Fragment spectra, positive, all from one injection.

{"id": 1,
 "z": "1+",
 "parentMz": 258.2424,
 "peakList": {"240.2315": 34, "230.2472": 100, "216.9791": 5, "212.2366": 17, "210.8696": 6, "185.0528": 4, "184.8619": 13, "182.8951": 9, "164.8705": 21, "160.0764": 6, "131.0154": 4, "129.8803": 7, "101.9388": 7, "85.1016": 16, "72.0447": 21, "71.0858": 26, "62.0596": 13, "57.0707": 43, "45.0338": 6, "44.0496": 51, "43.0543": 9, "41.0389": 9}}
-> Ion C15H32NO2+, likely [M+H]+ of C15H31NO2; structure open. Confidence 0.95. tR 2799 s.
Possible structures for C15H31NO2 [M+H]+ (probability): CCCCCCCCCCCCN(C=O)CCO (in silico) (12%); none of these (88%)
Annotated peaks: 41.0389 C3H5+; 43.0543 C3H7+; 44.0496 C2H6N+; 45.0338 C2H5O+; 57.0707 C4H9+; 62.0596 C2H8NO+; 71.0858 C5H11+; 72.0447 C3H6NO+; 85.1016 C6H13+; 212.2366 C14H30N+; 230.2472 C14H32NO+; 240.2315 C15H30NO+

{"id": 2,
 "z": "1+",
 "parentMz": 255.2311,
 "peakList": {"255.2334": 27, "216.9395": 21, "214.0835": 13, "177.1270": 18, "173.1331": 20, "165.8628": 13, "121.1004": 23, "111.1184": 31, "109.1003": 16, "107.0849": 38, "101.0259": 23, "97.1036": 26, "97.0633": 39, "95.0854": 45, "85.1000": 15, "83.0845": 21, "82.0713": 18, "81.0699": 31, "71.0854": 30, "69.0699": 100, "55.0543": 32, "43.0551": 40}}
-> Composition C16H31O2+; not identified further. Confidence 0.99. tR 2843 s.
Annotated peaks: 43.0551 C3H7+; 55.0543 C4H7+; 69.0699 C5H9+; 71.0854 C5H11+; 81.0699 C6H9+; 83.0845 C6H11+; 95.0854 C7H11+; 107.0849 C8H11+; 109.1003 C8H13+; 121.1004 C9H13+; 255.2334 C16H31O2+ (precursor)

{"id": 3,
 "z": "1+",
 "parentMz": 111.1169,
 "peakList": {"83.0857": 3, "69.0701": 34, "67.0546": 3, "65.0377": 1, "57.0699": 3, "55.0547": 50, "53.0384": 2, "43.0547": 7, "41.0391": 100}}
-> Composition C8H15+; not identified further. Confidence 1.00. tR 2850 s.
Annotated peaks: 41.0391 C3H5+; 43.0547 C3H7+; 55.0547 C4H7+; 69.0701 C5H9+

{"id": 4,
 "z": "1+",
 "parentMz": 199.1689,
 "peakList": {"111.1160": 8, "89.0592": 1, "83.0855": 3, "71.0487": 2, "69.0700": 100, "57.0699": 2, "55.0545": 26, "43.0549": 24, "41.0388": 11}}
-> Composition C12H23O2+; not identified further. Confidence 1.00. tR 2851 s.
Annotated peaks: 41.0388 C3H5+; 43.0549 C3H7+; 55.0545 C4H7+; 69.0700 C5H9+; 111.1160 C8H15+

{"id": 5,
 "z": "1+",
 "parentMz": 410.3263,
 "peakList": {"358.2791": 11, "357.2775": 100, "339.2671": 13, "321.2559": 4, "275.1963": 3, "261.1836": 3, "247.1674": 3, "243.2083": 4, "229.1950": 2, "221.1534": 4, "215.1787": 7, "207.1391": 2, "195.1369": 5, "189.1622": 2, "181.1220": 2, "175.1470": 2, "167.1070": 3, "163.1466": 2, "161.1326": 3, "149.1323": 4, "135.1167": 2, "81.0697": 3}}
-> ChenoDeoxyCholic acid, CC(CCC(=O)O)C1CCC2C3C(O)CC4CC(O)CCC4(C)C3CCC12C or a close isomer (C24H40O4, [M+NH4]+). Confidence 0.93. tR 2866 s.
Possible structures for C24H40O4 [M+NH4]+ (probability): Deoxycholic acid, CC(CCC(=O)O)C1CCC2C3CCC4CC(O)CCC4(C)C3CC(O)C12C (30%); ChenoDeoxyCholic acid, CC(CCC(=O)O)C1CCC2C3C(O)CC4CC(O)CCC4(C)C3CCC12C (11%); Hyodeoxycholic acid, CC(CCC(=O)O)C1CCC2C3CC(O)C4CC(O)CCC4(C)C3CCC12C (9%); 11beta,12beta-Dihydroxy-5beta-cholan-24-oic Acid, CC(CCC(=O)O)C1CCC2C3CCC4CCCCC4(C)C3C(O)C(O)C12C (5%); CC(CCC(=O)O)C1CCC2C3CCC4CC(O)CCC4(C)C3C(O)CC12C (5%); none of these (40%)
Annotated peaks: 195.1369 C12H19O2+; 215.1787 C16H23+; 221.1534 C14H21O2+; 339.2671 C24H35O+; 357.2775 C24H37O2+

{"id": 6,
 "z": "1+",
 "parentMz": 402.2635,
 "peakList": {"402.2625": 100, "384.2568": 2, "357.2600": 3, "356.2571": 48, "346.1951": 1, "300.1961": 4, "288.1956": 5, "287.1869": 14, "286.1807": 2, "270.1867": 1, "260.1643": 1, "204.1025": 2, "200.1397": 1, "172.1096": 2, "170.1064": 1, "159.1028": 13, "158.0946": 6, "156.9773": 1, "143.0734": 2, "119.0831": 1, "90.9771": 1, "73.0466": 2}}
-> Ion C24H36NO4+, likely [M+H]+ of C24H35NO4; structure open. Confidence 0.94. tR 2950 s.
Annotated peaks: 287.1869 C18H25NO2+•; 288.1956 C18H26NO2+; 300.1961 C19H26NO2+; 356.2571 C23H34NO2+; 402.2625 C24H36NO4+ (precursor)

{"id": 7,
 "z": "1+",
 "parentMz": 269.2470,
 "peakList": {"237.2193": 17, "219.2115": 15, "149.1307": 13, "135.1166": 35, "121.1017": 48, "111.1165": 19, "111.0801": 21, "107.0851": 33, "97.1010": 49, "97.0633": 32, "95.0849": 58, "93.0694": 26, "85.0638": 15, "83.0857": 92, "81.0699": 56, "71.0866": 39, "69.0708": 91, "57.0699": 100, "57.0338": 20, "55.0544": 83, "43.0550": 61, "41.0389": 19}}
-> Composition C17H33O2+; not identified further. Confidence 1.00. tR 2990 s.
Possible structures for C17H34O3 [M+H-H2O]+ (probability): methyl 7-hydroxyhexadecanoate, CCCCCCCCCC(O)CCCCCC(=O)OC (7%); methyl 10-hydroxyhexadecanoate, CCCCCCC(O)CCCCCCCCC(=O)OC (7%); methyl 8-hydroxyhexadecanoate, CCCCCCCCC(O)CCCCCCC(=O)OC (6%); methyl 6-hydroxyhexadecanoate, CCCCCCCCCCC(O)CCCCC(=O)OC (5%); methyl 9-hydroxyhexadecanoate, CCCCCCCC(O)CCCCCCCC(=O)OC (3%); none of these (72%)
Annotated peaks: 41.0389 C3H5+; 43.0550 C3H7+; 55.0544 C4H7+; 57.0338 C3H5O+; 57.0699 C4H9+; 81.0699 C6H9+; 83.0857 C6H11+; 85.0638 C5H9O+; 93.0694 C7H9+; 95.0849 C7H11+; 97.1010 C7H13+; 107.0851 C8H11+; 111.0801 C7H11O+; 111.1165 C8H15+; 121.1017 C9H13+; 135.1166 C10H15+; 219.2115 C16H27+

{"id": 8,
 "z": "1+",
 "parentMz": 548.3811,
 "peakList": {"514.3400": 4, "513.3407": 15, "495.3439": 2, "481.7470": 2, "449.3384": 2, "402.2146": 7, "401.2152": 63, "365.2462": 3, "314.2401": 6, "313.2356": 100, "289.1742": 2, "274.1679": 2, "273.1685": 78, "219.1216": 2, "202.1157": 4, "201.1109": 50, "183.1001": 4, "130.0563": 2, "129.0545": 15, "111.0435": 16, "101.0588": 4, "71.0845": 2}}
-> Ion C28H54NO9+, likely [M+NH4]+ of C28H50O9; structure open. Confidence 0.98. tR 3027 s.
Annotated peaks: 111.0435 C6H7O2+; 129.0545 C6H9O3+; 201.1109 C10H17O4+; 273.1685 C14H25O5+; 313.2356 C18H33O4+; 513.3407 C28H49O8+

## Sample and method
Species: Homo sapiens
Instrument: 6545 Q-TOF LC/MS
Study: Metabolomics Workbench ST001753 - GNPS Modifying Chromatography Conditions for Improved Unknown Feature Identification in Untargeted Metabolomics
